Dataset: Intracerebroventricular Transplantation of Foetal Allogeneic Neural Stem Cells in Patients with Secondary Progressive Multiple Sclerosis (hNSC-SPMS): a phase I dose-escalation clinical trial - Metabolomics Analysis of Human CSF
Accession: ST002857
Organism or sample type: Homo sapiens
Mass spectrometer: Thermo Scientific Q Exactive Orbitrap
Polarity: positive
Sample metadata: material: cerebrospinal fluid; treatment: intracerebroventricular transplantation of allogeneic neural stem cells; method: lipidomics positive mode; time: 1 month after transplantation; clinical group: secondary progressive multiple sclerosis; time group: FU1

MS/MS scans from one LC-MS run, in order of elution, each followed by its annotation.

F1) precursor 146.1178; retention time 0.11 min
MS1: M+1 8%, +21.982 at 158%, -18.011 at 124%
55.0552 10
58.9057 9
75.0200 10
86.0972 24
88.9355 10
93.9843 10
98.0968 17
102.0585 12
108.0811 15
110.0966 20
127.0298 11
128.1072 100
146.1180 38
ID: The ion is C7H16NO2+. Estimated probability 0.98.
Annotated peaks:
- m/z 55.0552 C4H7+ (C3H9NO2 lost)
- m/z 86.0972 C5H12N+ (C2H4O2 lost)
- m/z 98.0968 C6H12N+ (CH4O2 lost)
- m/z 110.0966 C7H12N+ (2 H2O lost)
- m/z 128.1072 C7H14NO+ (H2O lost)
- m/z 146.1180 precursor

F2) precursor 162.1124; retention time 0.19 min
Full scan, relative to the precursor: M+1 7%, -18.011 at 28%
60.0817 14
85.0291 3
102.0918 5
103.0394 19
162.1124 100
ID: The ion is C7H16NO3+. Estimated probability 1.00.
Annotated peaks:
- m/z 60.0817 C3H10N+
- m/z 85.0291 C4H5O2+ (C3H11NO lost)
- m/z 102.0918 C5H12NO+ (C2H4O2 lost)
- m/z 103.0394 C4H7O3+ (C3H9N lost)
- m/z 162.1124 precursor

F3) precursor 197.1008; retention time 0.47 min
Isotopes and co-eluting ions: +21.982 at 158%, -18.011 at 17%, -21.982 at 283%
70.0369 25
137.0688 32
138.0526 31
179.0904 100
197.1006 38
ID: Likely formula C6H14N4O2 ([M+Na]+, ion C6H14N4NaO2+). Class: Carboxylic acids and derivatives. Estimated probability 0.98.
Candidates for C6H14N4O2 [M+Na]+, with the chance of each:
- Arginine, NC(N)=NCCCC(N)C(=O)O: 36%
- not listed: 64%
Annotated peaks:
- m/z 137.0688 C5H10N2NaO+ (CH4N2O lost)
- m/z 138.0526 C5H9NNaO2+ (CH5N3 lost)
- m/z 179.0904 C6H12N4NaO+ (H2O lost)
- m/z 197.1006 precursor

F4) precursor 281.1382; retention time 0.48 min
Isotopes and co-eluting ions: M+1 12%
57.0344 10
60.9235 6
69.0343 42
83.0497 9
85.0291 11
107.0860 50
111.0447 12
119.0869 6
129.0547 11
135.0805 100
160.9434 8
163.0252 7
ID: The ion is C15H21O5+. Estimated probability 1.00.
Candidates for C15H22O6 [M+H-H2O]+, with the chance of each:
- Cc1ccc(C2OC(CO)C(O)C(C(O)CO)O2)cc1C: 27%
- Cc1ccc(C2OCC(O)C(C(O)C(O)CO)O2)cc1C: 9%
- Cc1ccc(C2OCC(O)C(C(O)C(O)CO)O2)c(C)c1: 7%
- not listed: 57%
Annotated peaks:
- m/z 57.0344 C3H5O+
- m/z 69.0343 C4H5O+
- m/z 83.0497 C5H7O+
- m/z 85.0291 C4H5O2+
- m/z 107.0860 C8H11+
- m/z 111.0447 C6H7O2+
- m/z 129.0547 C6H9O3+
- m/z 135.0805 C9H11O+

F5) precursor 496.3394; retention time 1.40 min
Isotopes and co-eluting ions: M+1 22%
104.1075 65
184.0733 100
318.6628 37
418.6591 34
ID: The ion is C24H51NO7P+. Class: Glycerophospholipids. Estimated probability 1.00.
Annotated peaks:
- m/z 104.1075 C5H14NO+
- m/z 184.0733 C5H15NO4P+

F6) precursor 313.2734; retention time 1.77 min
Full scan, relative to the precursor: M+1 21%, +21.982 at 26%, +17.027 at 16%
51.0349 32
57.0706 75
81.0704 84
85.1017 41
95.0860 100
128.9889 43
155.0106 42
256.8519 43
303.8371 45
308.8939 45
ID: The ion is C19H37O3+. Estimated probability 0.99.
Annotated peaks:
- m/z 57.0706 C4H9+
- m/z 81.0704 C6H9+
- m/z 85.1017 C6H13+
- m/z 95.0860 C7H11+

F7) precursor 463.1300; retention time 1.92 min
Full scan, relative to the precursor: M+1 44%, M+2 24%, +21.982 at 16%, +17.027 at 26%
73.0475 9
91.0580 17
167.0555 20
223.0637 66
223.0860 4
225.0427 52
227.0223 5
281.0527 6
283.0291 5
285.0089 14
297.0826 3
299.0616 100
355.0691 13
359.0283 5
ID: Best ion formula, uncertain: C23H22F3N2O3S+. Class: Organooxygen compounds. Estimated probability 0.90.
Annotated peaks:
- m/z 91.0580 C4H11S+
- m/z 281.0527 C16H7F2N2O+
- m/z 285.0089 C12H6F3NO2S+•
- m/z 299.0616 C16H13NO3S+•
- m/z 355.0691 C19H10F3N2O2+

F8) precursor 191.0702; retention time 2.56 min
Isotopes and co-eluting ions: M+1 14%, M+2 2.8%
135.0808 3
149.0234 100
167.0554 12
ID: The ion is C11H11O3+. Estimated probability 0.99.
Annotated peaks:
- m/z 149.0234 C8H5O3+ (C3H6 lost)

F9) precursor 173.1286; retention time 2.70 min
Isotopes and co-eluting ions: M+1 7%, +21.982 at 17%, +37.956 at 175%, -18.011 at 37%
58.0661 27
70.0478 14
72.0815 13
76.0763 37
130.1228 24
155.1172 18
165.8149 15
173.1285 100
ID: The ion is C8H17N2O2+. Estimated probability 0.99.
Annotated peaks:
- m/z 58.0661 C3H8N+
- m/z 72.0815 C4H10N+
- m/z 76.0763 C3H10NO+ (C5H7NO lost)
- m/z 130.1228 C7H16NO+ (HNCO lost)
- m/z 173.1285 precursor

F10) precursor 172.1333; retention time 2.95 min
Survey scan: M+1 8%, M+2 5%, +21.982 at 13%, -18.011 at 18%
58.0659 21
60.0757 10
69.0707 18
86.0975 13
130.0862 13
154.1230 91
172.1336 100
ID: Likely formula C9H17NO2 ([M+H]+, ion C9H18NO2+). Estimated probability 0.84.
Annotated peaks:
- m/z 58.0659 C3H8N+
- m/z 69.0707 C5H9+
- m/z 86.0975 C5H12N+ (C4H6O2 lost)
- m/z 130.0862 C6H12NO2+ (C3H6 lost)
- m/z 154.1230 C9H16NO+ (H2O lost)
- m/z 172.1336 precursor

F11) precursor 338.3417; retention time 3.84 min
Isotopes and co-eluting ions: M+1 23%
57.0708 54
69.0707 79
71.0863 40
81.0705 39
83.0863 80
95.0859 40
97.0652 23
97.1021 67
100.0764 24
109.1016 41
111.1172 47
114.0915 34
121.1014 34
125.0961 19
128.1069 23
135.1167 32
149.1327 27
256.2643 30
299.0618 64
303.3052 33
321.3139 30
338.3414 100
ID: [M+H]+ of FA 22:1 amide, C22H43NO. Estimated probability 0.92.
Annotated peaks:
- m/z 57.0708 C4H9+
- m/z 69.0707 C5H9+
- m/z 71.0863 C5H11+
- m/z 81.0705 C6H9+
- m/z 83.0863 C6H11+
- m/z 95.0859 C7H11+
- m/z 97.0652 C6H9O+
- m/z 97.1021 C7H13+
- m/z 100.0764 C5H10NO+
- m/z 109.1016 C8H13+
- m/z 111.1172 C8H15+
- m/z 114.0915 C6H12NO+
- m/z 121.1014 C9H13+
- m/z 125.0961 C8H13O+
- m/z 128.1069 C7H14NO+
- m/z 135.1167 C10H15+
- m/z 149.1327 C11H17+
- m/z 256.2643 C16H34NO+ (C6H10 lost)
- m/z 303.3052 C22H39+ (H2O + NH3 lost)
- m/z 338.3414 precursor

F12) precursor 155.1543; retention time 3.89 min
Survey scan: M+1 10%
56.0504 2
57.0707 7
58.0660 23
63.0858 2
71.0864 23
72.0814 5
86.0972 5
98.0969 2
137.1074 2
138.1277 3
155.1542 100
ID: Likely formula C9H18N2 ([M+H]+, ion C9H19N2+). Estimated probability 0.74.
Annotated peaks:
- m/z 56.0504 C3H6N+ (C6H13N lost)
- m/z 57.0707 C4H9+ (C5H10N2 lost)
- m/z 58.0660 C3H8N+ (C6H11N lost)
- m/z 71.0864 C5H11+ (C4H8N2 lost)
- m/z 72.0814 C4H10N+ (C5H9N lost)
- m/z 86.0972 C5H12N+ (C4H7N lost)
- m/z 98.0969 C6H12N+ (C3H7N lost)
- m/z 138.1277 C9H16N+ (NH3 lost)
- m/z 155.1542 precursor

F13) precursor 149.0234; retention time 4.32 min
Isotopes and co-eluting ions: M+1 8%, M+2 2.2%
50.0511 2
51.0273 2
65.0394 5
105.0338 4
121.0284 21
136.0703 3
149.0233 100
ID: The ion is C8H5O3+. May be an in-source fragment. Estimated probability 0.99.
Annotated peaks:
- m/z 65.0394 C5H5+ (C3O3 lost)
- m/z 105.0338 C7H5O+ (CO2 lost)
- m/z 121.0284 C7H5O2+ (CO lost)
- m/z 149.0233 precursor

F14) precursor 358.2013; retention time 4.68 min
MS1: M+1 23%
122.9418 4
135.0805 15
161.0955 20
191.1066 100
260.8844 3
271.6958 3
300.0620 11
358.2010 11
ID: The ion is C21H28NO4+. This ion alone may not settle the call. Estimated probability 0.97.
Annotated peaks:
- m/z 135.0805 C9H11O+
- m/z 191.1066 C12H15O2+
- m/z 358.2010 precursor

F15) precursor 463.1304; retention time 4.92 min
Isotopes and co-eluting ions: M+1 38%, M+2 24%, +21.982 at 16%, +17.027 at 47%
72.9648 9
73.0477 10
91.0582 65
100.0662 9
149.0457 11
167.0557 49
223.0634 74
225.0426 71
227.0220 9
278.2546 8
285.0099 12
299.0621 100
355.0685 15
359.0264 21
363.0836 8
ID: Best ion formula, uncertain: C23H22F3N2O3S+. Class: Organooxygen compounds. Estimated probability 0.90.
Annotated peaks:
- m/z 91.0582 C4H11S+
- m/z 223.0634 C14H9NO2+•
- m/z 299.0621 C16H13NO3S+•
